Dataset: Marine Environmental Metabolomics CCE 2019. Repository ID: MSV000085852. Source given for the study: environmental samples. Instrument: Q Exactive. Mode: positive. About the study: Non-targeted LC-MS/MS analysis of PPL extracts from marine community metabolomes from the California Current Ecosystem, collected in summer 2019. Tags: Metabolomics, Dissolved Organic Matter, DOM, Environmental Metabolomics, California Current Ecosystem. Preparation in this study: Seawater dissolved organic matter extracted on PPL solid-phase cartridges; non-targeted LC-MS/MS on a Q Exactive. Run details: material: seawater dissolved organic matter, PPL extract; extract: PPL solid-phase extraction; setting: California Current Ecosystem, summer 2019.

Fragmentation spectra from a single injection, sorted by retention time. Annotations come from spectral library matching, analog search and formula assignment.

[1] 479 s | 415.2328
397.2055: 16; 227.1273: 62; 189.1123: 59 C9H17O4+; 171.1019: 30 C9H15O3+; 135.0803: 18 C9H11O+; 133.1014: 10 C10H13+; 125.0964: 100 C8H13O+; 109.0651: 11 C7H9O+; 107.0861: 30 C8H11+; 97.1018: 88 C7H13+; 93.0703: 14 C7H9+; 83.0862: 22 C6H11+; 81.0705: 15 C6H9+; 79.0549: 12 C6H7+
Interpretation: Composition C21H35O8+; not identified further. Estimated probability 0.94.

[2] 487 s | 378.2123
361.1635: 8; 343.1532: 8; 315.1586: 7; 215.1279: 99 C11H19O4+; 201.1123: 100 C10H17O4+; 161.0811: 7 C7H13O4+; 147.0653: 4 C6H11O4+; 143.0705: 11 C7H11O3+; 129.0549: 15 C6H9O3+; 115.0757: 5 C6H11O2+; 111.0444: 24 C6H7O2+; 101.0602: 5 C5H9O2+; 83.0498: 5 C5H7O+
Interpretation: C17H32NO8+; most likely C17H28O8 as [M+NH4]+. No structure assigned. Class: Carboxylic acids and derivatives. Estimated probability 1.00.

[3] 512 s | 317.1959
299.1649: 33; 285.1492: 25; 271.1700: 25; 257.1538: 27; 239.1434: 22; 171.1381: 33 C10H19O2+; 153.1276: 68 C10H17O+; 147.0653: 50 C6H11O4+; 135.1170: 44 C10H15+; 129.0549: 78 C6H9O3+; 111.0445: 100 C6H7O2+; 107.0860: 24 C8H11+; 101.0602: 70 C5H9O2+; 83.0498: 33 C5H7O+
Interpretation: C16H29O6+; most likely C16H28O6 as [M+H]+. No structure assigned. Estimated probability 0.95.

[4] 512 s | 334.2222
317.1713: 65; 299.1883: 25; 299.1640: 32; 281.1765: 29 C16H25O4+ loss of 2 H2O + NH3; 271.1697: 27; 257.1538: 16; 171.1381: 70 C10H19O2+; 153.1276: 78 C10H17O+; 147.0654: 62 C6H11O4+; 135.1169: 43 C10H15+; 129.0548: 83 C6H9O3+; 111.0444: 100 C6H7O2+; 101.0603: 56 C5H9O2+; 83.0495: 20 C5H7O+
Interpretation: C16H32NO6+; most likely C16H28O6 as [M+NH4]+. No structure assigned. Estimated probability 0.93.
Ranked candidates for C16H28O6 [M+NH4]+: 0.17 O=C(O)CCCCCCCCCOC(=O)CCCCC(=O)O (in silico) | 0.83 other

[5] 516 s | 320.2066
303.1570: 77; 285.1476: 38; 257.1537: 45; 161.0810: 82 C7H13O4+; 157.1222: 33 C9H17O2+; 147.0652: 19 C6H11O4+; 143.1068: 20 C8H15O2+; 143.0704: 70 C7H11O3+; 129.0548: 64 C6H9O3+; 125.0964: 57 C8H13O+; 115.0757: 69 C6H11O2+; 111.0444: 100 C6H7O2+; 97.1016: 35 C7H13+; 83.0499: 19 C5H7O+
Interpretation: C15H30NO6+; most likely C15H26O6 as [M+NH4]+. No structure assigned. Estimated probability 0.95.

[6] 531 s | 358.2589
341.1512: 11; 340.2483: 21 C19H34NO4+ loss of H2O; 308.2231: 9 C18H30NO3+ loss of CH6O2; 305.1757: 25; 280.2278: 16 C17H30NO2+ loss of C2H6O3; 251.2007: 22 C16H27O2+; 233.1890: 9; 167.0701: 15 C9H11O3+; 121.1016: 11 C9H13+; 109.1017: 12 C8H13+; 95.0862: 25 C7H11+; 93.0703: 10 C7H9+; 90.0556: 100 C3H8NO2+; 81.0705: 16 C6H9+
Interpretation: C19H36NO5+; most likely C19H35NO5 as [M+H]+. No structure assigned. Class: Carboxylic acids and derivatives. Estimated probability 0.94.

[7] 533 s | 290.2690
290.2691: 100 precursor; 273.1485: 6; 272.1699: 4; 272.1344: 3; 255.1381: 3; 244.1724: 3; 244.1424: 2; 242.2479: 35 C15H32NO+ loss of CH4O2; 230.1223: 3; 227.1438: 2; 213.1272: 3; 122.0815: 6 C4H12NO3+; 118.0865: 3 C5H12NO2+; 88.0762: 7 C4H10NO+
Interpretation: Composition C16H36NO3+; not identified further. Estimated probability 0.97.
Ranked candidates: 0.10 16-hydroxypalmitic acid, O=C(O)CCCCCCCCCCCCCCCO as [M+NH4]+ | 0.06 hydroxyhexadecanoate, CCCCCCCCCCCCCCC(O)C(=O)O as [M+NH4]+ | 0.03 N,N-bis(2-hydroxyethyl)dodecan-1-amine oxide, CCCCCCCCCCCC[N+]([O-])(CCO)CCO as [M+H]+ | 0.81 other

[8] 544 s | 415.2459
415.2488: 18 precursor; 397.2421: 16; 343.1877: 20; 315.1568: 17 C12H28O7P+; 299.1621: 30 C12H28O6P+; 297.1461: 47; 243.0993: 99 C8H20O6P+; 199.0731: 100 C6H16O5P+; 197.0577: 14 C6H14O5P+; 143.0105: 100 C2H8O5P+; 125.0002: 27 C2H6O4P+; 101.0966: 36 C6H13O+; 98.9847: 66 H4O4P+; 83.0861: 33 C6H11+
Interpretation: C18H39O8P, [M+H]+: CCCCOCCOP(=O)(OCCOCCCC)OCCOCCC(C)O or an isomer (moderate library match).

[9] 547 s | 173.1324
173.1325: 100 precursor; 150.0144: 10; 145.1013: 23 C11H13+ loss of C2H4; 145.0649: 4; 131.0857: 58 C10H11+ loss of C3H6; 128.1435: 8; 122.0190: 7; 119.0861: 5 C9H11+ loss of C4H6; 117.0700: 10 C9H9+ loss of C4H8; 105.0707: 10 C8H9+ loss of C5H8; 100.1126: 17; 95.0859: 5 C7H11+ loss of C6H6; 93.0704: 5 C7H9+ loss of C6H8; 91.0547: 8 C7H7+ loss of C6H10
Interpretation: Composition C13H17+; not identified further. Estimated probability 0.99.
Ranked candidates for C13H18O [M+H-H2O]+: 0.05 10-tetracyclo[6.4.0.04,12.05,9]dodec-10-enylmethanol, OCC1=CC2C3CCC2C2CCC3C12 | 0.05 2,3,4,5,6,7,8,9-octahydro-1H-fluoren-9-ol, OC1C2=C(CCCC2)C2=C1CCCC2 | 0.90 other

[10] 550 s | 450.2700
415.2342: 8 C21H35O8+ loss of H2O + NH3; 401.2176: 8 C20H33O8+ loss of CH7NO; 273.1697: 39 C14H25O5+; 215.1279: 100 C11H19O4+; 201.1122: 23 C10H17O4+; 161.0810: 7 C7H13O4+; 143.0704: 10 C7H11O3+; 129.0549: 16 C6H9O3+; 115.0757: 5 C6H11O2+; 111.0444: 26 C6H7O2+; 101.0602: 7 C5H9O2+; 83.0498: 5 C5H7O+
Interpretation: C21H40NO9+; most likely C21H36O9 as [M+NH4]+. No structure assigned. Estimated probability 0.99.

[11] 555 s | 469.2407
469.2408: 100 precursor; 281.1377: 7 C13H22NaO5+; 267.1219: 8 C12H20NaO5+; 225.1108: 12 C10H18NaO4+; 149.0968: 7 C10H13O+; 147.1175: 6 C11H15+; 135.1177: 6 C10H15+; 135.0812: 8 C9H11O+; 125.0968: 9 C8H13O+; 109.1019: 7 C8H13+; 107.0855: 11 C8H11+; 95.0863: 8 C7H11+; 95.0501: 7 C6H7O+; 93.0706: 8 C7H9+
Interpretation: C22H38NaO9+; most likely C22H38O9 as [M+Na]+. No structure assigned. This ion alone may not settle the call. Estimated probability 0.93.

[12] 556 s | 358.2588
341.1439: 15; 340.2484: 25 C19H34NO4+ loss of H2O; 323.1384: 12; 308.2224: 12 C18H30NO3+ loss of CH6O2; 280.2273: 18 C17H30NO2+ loss of C2H6O3; 259.1692: 12 C17H23O2+ loss of C2H13NO3; 251.2005: 18 C16H27O2+; 241.2356: 24; 183.1168: 16 C14H15+; 135.1169: 11 C10H15+; 109.1015: 21 C8H13+; 95.0861: 27 C7H11+; 90.0556: 100 C3H8NO2+; 81.0705: 15 C6H9+
Interpretation: C19H36NO5+; most likely C19H35NO5 as [M+H]+. No structure assigned. Class: Carboxylic acids and derivatives. Estimated probability 0.94.

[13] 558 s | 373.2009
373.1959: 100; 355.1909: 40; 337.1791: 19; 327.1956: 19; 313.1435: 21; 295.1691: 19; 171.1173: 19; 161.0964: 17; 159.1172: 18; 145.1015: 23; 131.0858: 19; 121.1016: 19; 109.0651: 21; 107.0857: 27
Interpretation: No annotation.

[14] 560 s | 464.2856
429.2488: 78 C22H37O8+ loss of H2O + NH3; 397.2242: 7 C21H33O7+ loss of CH9NO2; 259.1540: 25 C13H23O5+; 245.1384: 40 C12H21O5+; 227.1277: 100 C12H19O4+; 203.1277: 23 C10H19O4+; 189.1122: 33 C9H17O4+; 171.1019: 16 C9H15O3+; 153.0910: 10 C9H13O2+; 135.0805: 11 C9H11O+; 125.0963: 56 C8H13O+; 107.0859: 12 C8H11+; 97.1017: 37 C7H13+; 83.0862: 8 C6H11+
Interpretation: C22H42NO9+; most likely C22H38O9 as [M+NH4]+. No structure assigned. Estimated probability 1.00.
Ranked candidates for C22H38O9 [M+NH4]+: 0.05 COC(=O)CCCCCCCC(=O)OCC(O)COC(=O)CCCCCCCC(=O)O (in silico) | 0.04 COC(=O)CCCCCCCC(=O)OC(CO)COC(=O)CCCCCCCC(=O)O (in silico) | 0.04 COC(=O)CCCCCCCC(=O)OCC(CO)OC(=O)CCCCCCCC(=O)O (in silico) | 0.87 other

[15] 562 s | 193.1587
193.1588: 100 precursor; 175.1482: 99 C13H19+ loss of H2O; 149.1325: 21 C11H17+ loss of C2H4O; 147.1169: 26 C11H15+ loss of C2H6O; 133.1013: 48 C10H13+ loss of C3H8O; 121.1015: 14 C9H13+ loss of C4H8O; 119.0858: 36 C9H11+ loss of C4H10O; 109.1015: 28 C8H13+ loss of C5H8O; 107.0860: 22 C8H11+ loss of C5H10O; 105.0703: 22 C8H9+ loss of C5H12O; 95.0860: 51 C7H11+ loss of C6H10O; 93.0704: 27 C7H9+; 91.0548: 20 C7H7+; 81.0705: 31 C6H9+
Interpretation: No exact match. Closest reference: FA 14:1 ([M+H-H2O]+ 209.1900), shifted by -16.0313 (-CH4). 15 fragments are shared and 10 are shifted. That gives C13H21O+. Treat the relationship as a lead only.

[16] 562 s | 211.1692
211.1697: 16 precursor; 193.1587: 19 C13H21O+ loss of H2O; 175.1482: 68 C13H19+ loss of 2 H2O; 151.1481: 16 C11H19+ loss of C2H4O2; 133.1013: 37 C10H13+ loss of C3H10O2; 119.0859: 32; 109.1016: 56 C8H13+; 105.0703: 21 C8H9+; 97.1017: 23 C7H13+; 95.0861: 100 C7H11+; 93.0705: 28 C7H9+; 91.0546: 17 C7H7+; 83.0861: 31 C6H11+; 81.0705: 52 C6H9+
Interpretation: Level 3: related to the [M+H-H2O]+ ion of 3-hydroxylauric acid, CCCCCCCCCC(O)CC(=O)O, with +C (+12.0000 Da). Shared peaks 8, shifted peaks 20. Ion formula C13H23O2+. The formula is firmer than the structure.

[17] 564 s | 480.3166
416.2632: 10; 399.2382: 100 C21H35O7+ loss of C2H11NO2; 227.1273: 40; 189.1123: 17 C9H17O4+; 173.1178: 6 C9H17O3+; 171.1020: 7 C9H15O3+; 125.0963: 20 C8H13O+; 119.0858: 7 C9H11+; 109.1015: 22 C8H13+; 107.0861: 7 C8H11+; 97.1017: 14 C7H13+; 93.0704: 6 C7H9+; 83.0862: 5 C6H11+; 81.0705: 5 C6H9+
Interpretation: C23H46NO9+; most likely C23H42O9 as [M+NH4]+. No structure assigned. Estimated probability 0.92.

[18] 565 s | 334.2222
317.1700: 15; 299.1594: 8; 271.1690: 12; 185.1537: 37 C11H21O2+; 171.1380: 14 C10H19O2+; 153.1275: 58 C10H17O+; 139.1118: 15 C9H15O+; 135.1169: 27 C10H15+; 129.0548: 100 C6H9O3+; 115.0393: 22 C5H7O3+; 111.0445: 12 C6H7O2+; 101.0602: 75 C5H9O2+; 93.0705: 10 C7H9+; 87.0446: 16 C4H7O2+
Interpretation: C16H32NO6+; most likely C16H28O6 as [M+NH4]+. No structure assigned. Estimated probability 0.96.
Ranked candidates for C16H28O6 [M+NH4]+: 0.10 O=C(O)CCCCCCCCCOC(=O)CCCCC(=O)O (in silico) | 0.90 other

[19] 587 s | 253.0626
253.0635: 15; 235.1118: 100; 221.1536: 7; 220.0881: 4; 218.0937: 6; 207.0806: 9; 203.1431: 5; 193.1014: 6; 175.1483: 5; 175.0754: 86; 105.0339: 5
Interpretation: No annotation.

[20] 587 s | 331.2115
281.1760: 15 C16H25O4+ loss of CH6O2; 185.1536: 28 C11H21O2+; 171.1380: 16 C10H19O2+; 161.0810: 15 C7H13O4+; 153.1274: 94 C10H17O+; 147.0652: 37 C6H11O4+; 143.0703: 14 C7H11O3+; 135.1169: 62 C10H15+; 129.0548: 77 C6H9O3+; 111.0444: 100 C6H7O2+; 107.0859: 15 C8H11+; 101.0602: 72 C5H9O2+; 97.0653: 16 C6H9O+; 83.0497: 21 C5H7O+
Interpretation: C17H31O6+; most likely C17H30O6 as [M+H]+. No structure assigned. Class: Fatty Acyls. Estimated probability 0.99.

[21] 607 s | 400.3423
400.3418: 31 precursor; 383.2223: 4; 281.2476: 100 C18H33O2+; 135.1173: 5 C10H15+; 121.1016: 8 C9H13+; 109.1016: 10 C8H13+; 107.0861: 7 C8H11+; 95.0861: 11 C7H11+; 93.0704: 6 C7H9+; 83.0863: 6 C6H11+; 81.0706: 6 C6H9+
Interpretation: Composition C23H46NO4+; not identified further. Estimated probability 0.91.

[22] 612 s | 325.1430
325.1437: 7 precursor; 279.1020: 13 C18H15O3+ loss of C2H6O; 251.0705: 100 C16H11O3+ loss of C4H10O; 233.0600: 20; 223.0756: 99 C15H11O2+; 205.0643: 5; 195.0807: 42 C14H11O+; 179.0858: 7 C14H11+; 178.0779: 5; 167.0857: 40 C13H11+; 142.9388: 12
Interpretation: C20H21O4+; most likely C20H20O4 as [M+H]+. No structure assigned. Estimated probability 0.92.

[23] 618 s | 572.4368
555.4106: 9 C28H59O10+ loss of NH3; 177.1124: 18 C8H17O4+; 135.0807: 8 C9H11O+; 133.0862: 61 C6H13O3+; 121.1018: 10 C9H13+; 119.0861: 7 C9H11+; 117.0913: 8 C6H13O2+; 109.1019: 8 C8H13+; 107.0863: 10 C8H11+; 95.0862: 8 C7H11+; 95.0498: 7 C6H7O+; 93.0707: 9 C7H9+; 89.0603: 100 C4H9O2+; 85.1020: 21 C6H13+
Interpretation: C28H62NO10+; most likely C28H58O10 as [M+NH4]+. No structure assigned. Class: Organooxygen compounds. Estimated probability 0.91.
Ranked candidates for C28H58O10 [M+NH4]+: 0.46 CCCCCCCCCCOCCOCCOCCOCCOCCOCCOCCOCCOCCO | 0.05 CC(C)CCCCCCCOCCOCCOCCOCCOCCOCCOCCOCCOCCO | 0.49 other

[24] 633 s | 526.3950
363.3116: 8 C20H43O5+; 341.1822: 17 C14H29O9+; 321.0694: 13; 227.2008: 100 C14H27O2+; 151.0971: 8 C6H15O4+; 133.0862: 34 C6H13O3+; 125.0965: 10 C8H13O+; 121.1017: 8 C9H13+; 119.0860: 8 C9H11+; 109.1015: 9 C8H13+; 103.0395: 34 C4H7O3+; 95.0858: 11 C7H11+; 89.0603: 50 C4H9O2+; 87.0447: 15 C4H7O2+
Interpretation: C26H56NO9+; most likely C26H52O9 as [M+NH4]+. No structure assigned. Estimated probability 0.98.
Ranked candidates for C26H52O9 [M+NH4]+: 0.07 CCCCCCCCCCCCOC(=O)COCCOCCOCCOCCOCCOCCO (in silico) | 0.07 CCCCCCCCCCCC(=O)OCCOCCOCCOCCOCCOCCOCCO | 0.86 other

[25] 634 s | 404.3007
369.2397: 10; 227.2003: 11 C14H27O2+; 161.0811: 76 C7H13O4+; 147.0656: 11 C6H11O4+; 143.0704: 74 C7H11O3+; 129.0549: 65 C6H9O3+; 119.0857: 9 C9H11+; 115.0758: 54 C6H11O2+; 111.0445: 100 C6H7O2+; 101.0603: 19 C5H9O2+; 97.0655: 13 C6H9O+; 95.0861: 12 C7H11+; 83.0861: 9 C6H11+; 83.0498: 22 C5H7O+
Interpretation: C21H42NO6+; most likely C21H38O6 as [M+NH4]+. No structure assigned. Estimated probability 0.98.

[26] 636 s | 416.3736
416.3731: 28 precursor; 297.2789: 33 C19H37O2+; 283.2632: 100 C18H35O2+
Interpretation: Composition C24H50NO4+; not identified further. Class: Fatty Acyls. Estimated probability 0.98.

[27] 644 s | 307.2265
275.2007: 73; 215.1433: 84; 159.1167: 47 C12H15+; 145.1017: 48 C11H13+; 141.0547: 75; 133.1013: 53 C10H13+; 123.1171: 56 C9H15+; 121.1014: 78 C9H13+; 119.0858: 54 C9H11+; 109.1016: 77 C8H13+; 107.0860: 100 C8H11+; 95.0860: 74 C7H11+; 83.0862: 45 C6H11+; 81.0706: 65 C6H9+
Interpretation: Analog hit: 5-hydroxyculmorin | CC1(C)C(O)CCC2(C)C3C(O)CC2(C)C(O)C31 | [M+H-H2O]+ | delta +70.0419 | +C4H6O. 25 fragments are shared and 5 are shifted. Ion formula C19H31O3+. Treat the relationship as a lead only.

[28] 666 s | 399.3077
399.3079: 86 precursor; 319.2839: 22; 299.1628: 7; 199.0731: 23; 151.0966: 95 C6H15O4+; 133.1019: 8 C10H13+; 133.0859: 38; 109.1016: 9 C8H13+; 97.1019: 8 C7H13+; 95.0862: 15 C7H11+; 89.0604: 100; 85.1019: 25 C6H13+; 83.0862: 8 C6H11+; 81.0707: 8 C6H9+
Interpretation: C21H44NaO5+; most likely C21H44O5 as [M+Na]+. No structure assigned. Class: Organooxygen compounds. This ion alone may not settle the call. Estimated probability 0.91.

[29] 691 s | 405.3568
195.1233: 17 C8H19O5+; 191.1061: 6; 189.8784: 4; 177.1127: 5; 153.0572: 4; 151.0968: 11 C6H15O4+; 135.1168: 4 C10H15+; 133.0863: 35; 107.0706: 9 C4H11O3+; 97.1018: 7 C7H13+; 95.0862: 6 C7H11+; 89.0603: 100; 85.1019: 15 C6H13+; 83.0861: 4 C6H11+
Interpretation: Composition C23H49O5+; not identified further. Class: Organooxygen compounds. Estimated probability 1.00.

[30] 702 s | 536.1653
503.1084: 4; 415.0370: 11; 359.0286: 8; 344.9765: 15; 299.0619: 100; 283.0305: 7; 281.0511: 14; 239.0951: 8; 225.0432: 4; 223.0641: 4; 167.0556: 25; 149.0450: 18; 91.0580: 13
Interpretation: Unassigned.
